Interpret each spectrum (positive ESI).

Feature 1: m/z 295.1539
74.097 152
81.070 94 C6H9+
95.050 135 C6H7O+
95.086 112 C7H11+
101.060 215 C5H9O2+
105.070 97 C8H9+
107.086 98 C8H11+
113.060 214 C6H9O2+
119.086 92 C9H11+
121.101 591
129.055 201 C6H9O3+
139.112 246 C9H15O+
141.055 616 C7H9O3+
145.101 112
159.117 365
167.107 171 C10H15O2+
185.132 184 C14H17+
231.138 93 C15H19O2+ (loss of CH2O2 + H2O)
233.117 105 C14H17O3+ (loss of C2H6O2)
249.148 999 C15H21O3+ (loss of CH2O2)
250.152 198
295.152 107 C16H23O5+ (precursor)
ID: C16H23O5+; most likely C16H22O5 as [M+H]+. No structure assigned. RT = 217 s.
Possible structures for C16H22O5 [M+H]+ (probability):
Oidiolactone e, CC1(C(=O)O)CCCC2(C)C3CC(=O)OCC3(O)C=CC12: 10%
other: 90%

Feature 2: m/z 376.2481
73.029 155 C3H5O2+
74.097 458 C4H12N+
80.055 188
87.045 123 C4H7O2+
89.060 999
102.068 170
106.065 130 C7H8N+
109.101 101 C8H13+
133.086 457
148.076 398 C9H10NO+
148.112 353 C10H14N+
149.096 108 C10H13O+
177.112 126
188.107 173 C12H14NO+
190.123 580 C12H16NO+
230.154 209 C15H20NO+
253.195 122 C19H25+
270.185 569 C18H24NO+
299.201 156 C20H27O2+ (loss of C2H7NO2)
312.232 353 C21H30NO+ (loss of CH2O2 + H2O)
316.190 97 C19H26NO3+ (loss of C3H8O)
376.254 142
ID: Composition C22H34NO4+; not identified further. Class: Prenol lipids. RT = 196 s

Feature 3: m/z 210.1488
56.050 256 C3H6N+
67.055 146 C5H7+
69.071 100 C5H9+
71.050 104 C4H7O+
81.070 241 C6H9+
91.055 118 C7H7+
93.070 206 C7H9+
95.086 112 C7H11+
99.044 99 C5H7O2+
105.070 92 C8H9+
107.086 229 C8H11+
109.065 100 C7H9O+
109.101 111 C8H13+
133.101 145
135.117 372 C10H15+ (loss of C2H5NO2)
151.112 143 C10H15O+ (loss of C2H5NO)
165.091 228 C10H13O2+ (loss of C2H7N)
168.138 999 C10H18NO+ (loss of C2H2O)
169.142 120
170.154 139
194.154 115
210.149 152 C12H20NO2+ (precursor)
ID: Composition C12H20NO2+; not identified further. RT = 198 s

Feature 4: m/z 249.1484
59.050 512 C3H7O+
81.034 559 C5H5O+
81.070 420 C6H9+
89.060 999
93.070 602 C7H9+
95.050 489 C6H7O+
95.086 567 C7H11+
105.070 545 C8H9+
107.086 639 C8H11+
112.112 535
119.086 546 C9H11+
121.101 573
131.086 478
133.101 678
145.101 615
147.117 513
159.117 766
161.132 429 C12H17+ (loss of C3H4O3)
173.132 919 C13H17+ (loss of C2H4O3)
191.143 778 C13H19O+ (loss of C2H2O2)
208.169 541
249.148 922 C15H21O3+ (precursor)
ID: C15H21O3+; most likely C15H20O3 as [M+H]+. No structure assigned. RT = 206 s

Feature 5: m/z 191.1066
81.070 110 C6H9+
91.055 106 C7H7+
93.070 234 C7H9+ (loss of C5H6O2)
95.086 96 C7H11+ (loss of C5H4O2)
105.070 236 C8H9+ (loss of C4H6O2)
107.049 155 C7H7O+ (loss of C5H8O)
107.086 320 C8H11+ (loss of C4H4O2)
119.086 151 C9H11+ (loss of C3H4O2)
121.101 104
131.086 107
133.101 307
135.044 999 C8H7O2+ (loss of C4H8)
135.080 113 C9H11O+ (loss of C3H4O)
135.117 147 C10H15+ (loss of C2O2)
136.047 96
139.982 130
145.101 143
147.117 197
149.096 105 C10H13O+ (loss of C2H2O)
167.977 199
175.112 93
191.106 478 C12H15O2+ (precursor)
ID: Composition C12H15O2+; not identified further. RT = 213 s

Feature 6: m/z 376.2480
58.066 44 C3H8N+
60.045 451 C2H6NO+
74.097 123 C4H12N+
81.070 51 C6H9+
95.086 79 C7H11+
107.086 77 C8H11+
109.101 95 C8H13+
121.101 153
123.117 153 C9H15+
135.117 177 C10H15+
147.117 43
149.096 999 C10H13O+
150.100 114
189.127 113 C13H17O+
243.210 145 C18H27+
253.196 51 C19H25+
271.205 163 C19H27O+
289.216 99 C19H29O2+ (loss of C3H5NO2)
299.200 84 C20H27O2+ (loss of C2H7NO2)
317.211 328 C20H29O3+ (loss of C2H5NO)
318.214 92
376.249 443 C22H34NO4+ (precursor)
ID: Composition C22H34NO4+; not identified further. Class: Prenol lipids. RT = 214 s

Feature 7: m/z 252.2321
55.055 75 C4H7+
81.070 40 C6H9+
83.086 148 C6H11+
93.070 41 C7H9+
95.086 37
107.086 43 C8H11+
112.112 999 C7H14N+
113.116 83
119.086 38
121.101 38
133.101 37
159.117 32
170.154 115 C10H20NO+ (loss of C6H10)
194.190 562 C13H24N+ (loss of C3H6O)
195.194 91
252.232 608 C16H30NO+ (precursor)
ID: C16H30NO+; most likely C16H29NO as [M+H]+. No structure assigned. RT = 197 s.
Possible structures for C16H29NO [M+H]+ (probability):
4-(dicyclohexylamino)butan-2-one, CC(=O)CCN(C1CCCCC1)C1CCCCC1: 36%
other: 64%

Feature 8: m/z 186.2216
57.071 52 C4H9+
74.097 43 C4H12N+
128.143 10 C8H18N+ (loss of C4H10)
130.159 161 C8H20N+ (loss of C4H8)
131.162 15
186.222 999 C12H28N+ (precursor)
ID: Composition C12H28N+; not identified further. Class: Organonitrogen compounds. RT = 209 s

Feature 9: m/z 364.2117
57.071 100 C4H9+
74.097 999
75.100 43
95.086 41 C7H11+
107.086 50 C8H11+
121.101 37
135.081 38
149.096 40 C10H13O+
159.117 36
227.143 35
229.159 49 C16H21O+
243.174 54 C17H23O+
245.154 37
247.169 44 C16H23O2+
267.174 42 C19H23O+ (loss of CH7NO4)
285.185 77 C19H25O2+ (loss of CH5NO3)
289.179 59
291.123 135 C16H19O5+ (loss of C4H11N)
303.197 42 C19H27O3+ (loss of CH3NO2)
324.180 54 C17H26NO5+ (loss of C3H4)
331.191 81
347.145 45
ID: Composition C20H30NO5+; not identified further. RT = 209 s

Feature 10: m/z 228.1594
56.050 116 C3H6N+
67.055 48 C5H7+
81.070 74 C6H9+
91.055 34
123.117 33
133.101 48
151.112 36
168.138 999 C10H18NO+ (loss of C2H4O2)
169.142 115
186.149 267 C10H20NO2+ (loss of C2H2O)
187.152 34
210.149 101 C12H20NO2+ (loss of H2O)
ID: C12H22NO3+; most likely C12H21NO3 as [M+H]+. No structure assigned. RT = 205 s

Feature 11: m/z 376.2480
58.066 103 C3H8N+
60.045 120 C2H6NO+
74.097 327 C4H12N+
107.086 160 C8H11+
109.102 147 C8H13+
121.101 235
131.086 238
133.101 128
145.101 195
147.117 164
149.096 799 C10H13O+
150.100 91
151.112 100 C10H15O+
163.112 95 C11H15O+
171.117 202 C13H15+
189.127 93 C13H17O+
253.195 373 C19H25+
271.205 274 C19H27O+
299.200 584 C20H27O2+ (loss of C2H7NO2)
300.202 160
317.210 174
376.249 999 C22H34NO4+ (precursor)
ID: Composition C22H34NO4+; not identified further. Class: Prenol lipids. RT = 203 s

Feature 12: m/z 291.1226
81.070 43 C6H9+
93.070 39 C7H9+
95.086 32 C7H11+
107.086 34 C8H11+
119.086 31 C9H11+
132.102 65
137.023 76 C7H5O3+
145.101 36
155.034 55 C7H7O4+
159.117 59
173.133 32 C13H17+
175.112 61 C12H15O+
189.054 335 C11H9O3+
190.058 38
199.112 53 C14H15O+ (loss of C2H4O4)
203.107 55 C13H15O2+ (loss of C3H4O3)
217.122 82 C14H17O2+ (loss of C2H2O3)
222.102 31
227.143 57
245.117 139 C15H17O3+ (loss of CH2O2)
245.153 46
291.123 999 C16H19O5+ (precursor)
ID: Composition C16H19O5+; not identified further. RT = 207 s

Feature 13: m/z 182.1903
55.055 72 C4H7+
69.070 21 C5H9+
72.938 39
81.070 26 C6H9+
83.086 202 C6H11+ (loss of C6H13N)
90.948 18
93.070 19 C7H9+ (loss of C5H15N)
95.086 31 C7H11+ (loss of C5H13N)
97.969 18
100.112 225 C6H14N+ (loss of C6H10)
107.086 28
109.101 23 C8H13+ (loss of C4H11N)
113.964 121
121.101 24
123.080 46
131.974 43
137.096 22
139.112 19
141.959 22
159.969 28
165.091 18
182.190 999 C12H24N+ (precursor)
ID: Composition C12H24N+; not identified further. Class: Organonitrogen compounds. RT = 213 s

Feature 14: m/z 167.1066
67.055 157 C5H7+
69.034 209 C4H5O+ (loss of C6H10O)
69.070 126 C5H9+ (loss of C5H6O2)
71.050 126 C4H7O+ (loss of C6H8O)
79.055 196 C6H7+ (loss of C4H8O2)
81.070 516 C6H9+ (loss of C4H6O2)
83.050 194 C5H7O+ (loss of C5H8O)
84.960 447
93.070 396 C7H9+ (loss of C3H6O2)
95.086 273 C7H11+ (loss of C3H4O2)
105.070 140 C8H9+ (loss of C2H6O2)
107.086 999 C8H11+ (loss of C2H4O2)
109.065 660 C7H9O+ (loss of C3H6O)
109.101 249 C8H13+ (loss of C2H2O2)
116.966 143
121.101 659
123.081 240 C8H11O+ (loss of C2H4O)
123.117 334 C9H15+ (loss of CO2)
128.951 166
139.112 257 C9H15O+ (loss of CO)
149.096 328 C10H13O+ (loss of H2O)
167.106 457 C10H15O2+ (precursor)
ID: Composition C10H15O2+; not identified further. RT = 220 s

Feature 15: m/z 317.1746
97.065 184 C6H9O+
109.101 281 C8H13+
145.101 208
147.080 271 C10H11O+
147.117 366
149.060 349 C9H9O2+
155.085 220 C12H11+
163.075 309 C10H11O2+
169.101 183 C13H13+
175.112 542 C12H15O+
189.091 226 C12H13O2+
197.132 176 C15H17+
209.133 225 C16H17+
211.148 677 C16H19+
221.116 175
229.158 406 C16H21O+ (loss of C3H4O3)
239.143 221 C17H19O+ (loss of C2H6O3)
243.174 410 C17H23O+ (loss of C2H2O3)
253.158 601 C18H21O+ (loss of CH2O2 + H2O)
271.169 999 C18H23O2+ (loss of CH2O2)
272.172 225
317.174 474 C19H25O4+ (precursor)
ID: Composition C19H25O4+; not identified further. RT = 217 s

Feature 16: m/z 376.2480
58.066 494 C3H8N+
60.045 119 C2H6NO+
74.097 183 C4H12N+
100.076 326 C5H10NO+
107.086 53 C8H11+
109.101 59 C8H13+
121.101 93
131.086 51
145.101 77
149.096 999 C10H13O+
150.100 109
151.112 71 C10H15O+
163.112 89 C11H15O+
189.128 63 C13H17O+
253.195 122 C19H25+
271.206 125 C19H27O+
299.200 182 C20H27O2+ (loss of C2H7NO2)
316.227 116 C20H30NO2+ (loss of C2H4O2)
317.210 342
318.213 81
358.238 51 C22H32NO3+ (loss of H2O)
376.250 515 C22H34NO4+ (precursor)
ID: Composition C22H34NO4+; not identified further. Class: Prenol lipids. RT = 219 s

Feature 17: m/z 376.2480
60.045 722 C2H6NO+
74.097 696 C4H12N+
81.070 157 C6H9+
95.086 171 C7H11+
107.086 197 C8H11+
109.102 222 C8H13+
121.101 386
123.117 321 C9H15+
131.085 137
135.117 367 C10H15+
145.101 141
147.117 147
149.096 556 C10H13O+
171.117 159 C13H15+
243.211 267 C18H27+
253.194 202
271.205 306 C19H27O+
289.216 173 C19H29O2+ (loss of C3H5NO2)
299.201 295 C20H27O2+ (loss of C2H7NO2)
317.211 606 C20H29O3+ (loss of C2H5NO)
318.213 147
376.251 999 C22H34NO4+ (precursor)
ID: Composition C22H34NO4+; not identified further. RT = 208 s

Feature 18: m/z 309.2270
57.034 69 C3H5O+
59.050 999 C3H7O+
60.053 40
74.097 107
117.091 113 C6H13O2+
231.101 31
250.141 205
ID: C15H33O6+; most likely C15H32O6 as [M+H]+. No structure assigned. Class: Organooxygen compounds. RT = 197 s.
Possible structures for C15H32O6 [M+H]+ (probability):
PPG (5), CC(O)COC(C)COC(C)COC(C)COC(C)CO: 28%
CC(O)COCC(C)OC(C)COCC(C)OC(C)CO: 8%
CC(O)COC(C)COCC(C)OCC(C)OCC(C)O: 4%
OCCCOCCCOCCCOCCCOCCCO: 3%
other: 57%

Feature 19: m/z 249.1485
81.034 713 C5H5O+
81.070 163 C6H9+
83.050 126 C5H7O+
93.070 174 C7H9+
95.050 257 C6H7O+
95.086 134 C7H11+
105.070 247 C8H9+
107.086 163 C8H11+
119.086 203 C9H11+
121.101 195
131.086 165
133.101 183
143.085 126 C11H11+
145.101 280
147.117 174
159.117 536
173.132 206 C13H17+ (loss of C2H4O3)
175.111 114 C12H15O+ (loss of C3H6O2)
185.132 344 C14H17+ (loss of CH2O2 + H2O)
203.143 383 C14H19O+ (loss of CH2O2)
231.138 178 C15H19O2+ (loss of H2O)
249.148 999 C15H21O3+ (precursor)
ID: Composition C15H21O3+; not identified further. RT = 217 s

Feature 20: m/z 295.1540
74.097 404
81.070 204 C6H9+
93.070 160 C7H9+
95.086 221 C7H11+
101.060 182 C5H9O2+
105.070 169 C8H9+
107.086 180 C8H11+
113.060 198 C6H9O2+
119.086 194 C9H11+
121.101 572
129.054 185 C6H9O3+
139.112 226 C9H15O+
141.055 505 C7H9O3+
145.101 184
157.101 195 C12H13+
159.117 437
167.106 176 C10H15O2+
185.133 181 C14H17+
249.148 999 C15H21O3+ (loss of CH2O2)
250.152 175
251.181 156
295.151 187
ID: C16H23O5+; most likely C16H22O5 as [M+H]+. No structure assigned. RT = 211 s.
Possible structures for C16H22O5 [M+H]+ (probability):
Oidiolactone e, CC1(C(=O)O)CCCC2(C)C3CC(=O)OCC3(O)C=CC12: 10%
other: 90%

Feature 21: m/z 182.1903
55.055 72 C4H7+
69.070 26 C5H9+
72.938 46
81.070 25 C6H9+
83.086 212 C6H11+ (loss of C6H13N)
93.070 18 C7H9+ (loss of C5H15N)
95.086 32 C7H11+ (loss of C5H13N)
97.969 18
100.112 228 C6H14N+ (loss of C6H10)
107.086 41
109.102 19 C8H13+ (loss of C4H11N)
113.964 119
121.101 36
123.080 28
131.974 39
137.096 31
139.112 25
141.958 21
159.969 34
165.091 18
176.974 23
182.190 999 C12H24N+ (precursor)
ID: Composition C12H24N+; not identified further. Class: Organonitrogen compounds. RT = 219 s

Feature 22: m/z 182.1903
55.055 85 C4H7+
69.071 22 C5H9+
72.938 35
81.070 25 C6H9+
83.086 229 C6H11+ (loss of C6H13N)
93.070 21 C7H9+ (loss of C5H15N)
95.086 32 C7H11+ (loss of C5H13N)
100.112 247 C6H14N+ (loss of C6H10)
102.128 18 C6H16N+ (loss of C6H8)
107.086 22
113.964 93
119.086 17
120.045 34
121.101 23
123.081 39
131.974 31
137.096 30
139.112 18
159.969 23
165.091 20
176.973 16
182.190 999 C12H24N+ (precursor)
ID: Composition C12H24N+; not identified further. Class: Organonitrogen compounds. RT = 207 s

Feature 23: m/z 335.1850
74.097 893
81.070 258 C6H9+
93.070 232 C7H9+
95.086 360 C7H11+
107.086 363 C8H11+
109.101 540 C8H13+
145.101 239
147.080 359 C10H11O+
149.060 834 C9H9O2+
159.117 254
168.138 230
189.091 571 C12H13O2+
211.148 384 C16H19+
229.158 256 C16H21O+
243.174 267 C17H23O+ (loss of C2H4O4)
253.158 633 C18H21O+ (loss of CH6O4)
271.169 999 C18H23O2+ (loss of CH2O2 + H2O)
272.173 255
277.189 934
317.135 316
317.175 580 C19H25O4+ (loss of H2O)
335.184 679 C19H27O5+ (precursor)
ID: C19H27O5+; most likely C19H26O5 as [M+H]+. No structure assigned. RT = 218 s

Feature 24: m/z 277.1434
69.034 306
81.070 166 C6H9+
93.070 167 C7H9+
95.086 193 C7H11+
105.070 253 C8H9+
107.086 251 C8H11+
119.086 187 C9H11+
121.101 176
131.086 178
133.101 155
145.101 263
157.101 163 C12H13+
159.117 336
185.133 371 C14H17+ (loss of C2H4O4)
187.148 178 C14H19+ (loss of C2H2O4)
203.143 166 C14H19O+ (loss of C2H2O3)
213.127 848 C15H17O+ (loss of CH2O2 + H2O)
214.131 175
220.131 186
231.138 863 C15H19O2+ (loss of CH2O2)
232.142 174
277.143 999 C16H21O4+ (precursor)
ID: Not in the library, but it fragments like parthenolide (C=C1C(=O)OC2C1CCC(C)=CCCC1(C)OC21) offset by +27.9949 = +CO. That gives C16H20O4 ([M+H]+). Treat the relationship as a lead only. RT = 212 s

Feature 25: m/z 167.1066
67.055 206 C5H7+
71.050 202 C4H7O+ (loss of C6H8O)
79.055 221 C6H7+ (loss of C4H8O2)
81.070 554 C6H9+ (loss of C4H6O2)
84.960 275
93.070 314 C7H9+ (loss of C3H6O2)
95.086 176 C7H11+ (loss of C3H4O2)
99.044 397 C5H7O2+ (loss of C5H8)
105.070 152 C8H9+ (loss of C2H6O2)
107.086 999 C8H11+ (loss of C2H4O2)
109.029 121 C6H5O2+ (loss of C4H10)
109.065 372 C7H9O+ (loss of C3H6O)
109.101 198 C8H13+ (loss of C2H2O2)
121.101 659
123.081 124 C8H11O+ (loss of C2H4O)
123.117 529 C9H15+ (loss of CO2)
125.096 112 C8H13O+ (loss of C2H2O)
128.951 127
139.112 140 C9H15O+ (loss of CO)
149.096 304 C10H13O+ (loss of H2O)
151.112 239
167.106 420 C10H15O2+ (precursor)
ID: Composition C10H15O2+; not identified further. RT = 211 s

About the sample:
Source given for the study: environmental samples
Mass spectrometer: Q Exactive HF
Preparation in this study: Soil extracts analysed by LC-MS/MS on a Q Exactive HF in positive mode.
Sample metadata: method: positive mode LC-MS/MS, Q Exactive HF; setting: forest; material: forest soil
Data set: Tuebingen Forest Soil Meta-Metabolome
Keywords: Soil, Meta-Metabolome
